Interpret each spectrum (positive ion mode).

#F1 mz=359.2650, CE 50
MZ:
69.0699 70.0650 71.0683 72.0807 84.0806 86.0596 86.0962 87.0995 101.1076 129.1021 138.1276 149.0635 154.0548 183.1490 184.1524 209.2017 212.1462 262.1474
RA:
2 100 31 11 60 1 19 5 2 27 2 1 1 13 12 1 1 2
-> Ion C17H35N4O4+, likely [M+H]+ of C17H34N4O4; structure open. Retention time: 8.0 min.
Peak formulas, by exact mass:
- 183.1490 C10H19N2O+ (C7H16N2O3 lost)
- 129.1021 C6H13N2O+
- 86.0962 C5H12N+
- 84.0806 C5H10N+
- 72.0807 C4H10N+
- 70.0650 C4H8N+

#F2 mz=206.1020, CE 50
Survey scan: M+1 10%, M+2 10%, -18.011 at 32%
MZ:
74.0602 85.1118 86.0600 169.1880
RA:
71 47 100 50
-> The ion is C8H16NO5+. Retention time: 8.0 min.
Peak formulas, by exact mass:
- 86.0600 C4H8NO+ (C4H8O4 lost)
- 74.0602 C3H8NO+ (C5H8O4 lost)
Structure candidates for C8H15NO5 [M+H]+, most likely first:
- CNC1C2OCC(CO)(O2)C(O)C1O 0.07
- CCC(=O)NC1OCC(O)C1(O)CO (in silico) 0.04
- none of these 0.89

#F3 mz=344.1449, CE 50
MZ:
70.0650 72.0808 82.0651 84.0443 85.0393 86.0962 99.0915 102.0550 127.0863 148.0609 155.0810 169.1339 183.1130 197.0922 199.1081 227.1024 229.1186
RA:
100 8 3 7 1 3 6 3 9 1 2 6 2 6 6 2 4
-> Ion C14H22N3O7+, likely [M+H]+ of C14H21N3O7; structure open. Retention time: 8.0 min.
Peak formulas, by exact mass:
- 199.1081 C9H15N2O3+ (C5H7NO4 lost)
- 197.0922 C9H13N2O3+ (C5H9NO4 lost)
- 169.1339 C9H17N2O+ (C5H5NO6 lost)
- 127.0863 C6H11N2O+
- 99.0915 C5H11N2+
- 84.0443 C4H6NO+
- 72.0808 C4H10N+
- 70.0650 C4H8N+

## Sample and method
Source: Escherichia coli
Acquired on: Thermo Orbitrap Exploris 240
This injection: time: 4 h; material: culture supernatant; strain: clinical isolate; treatment: untreated growth control
Dataset: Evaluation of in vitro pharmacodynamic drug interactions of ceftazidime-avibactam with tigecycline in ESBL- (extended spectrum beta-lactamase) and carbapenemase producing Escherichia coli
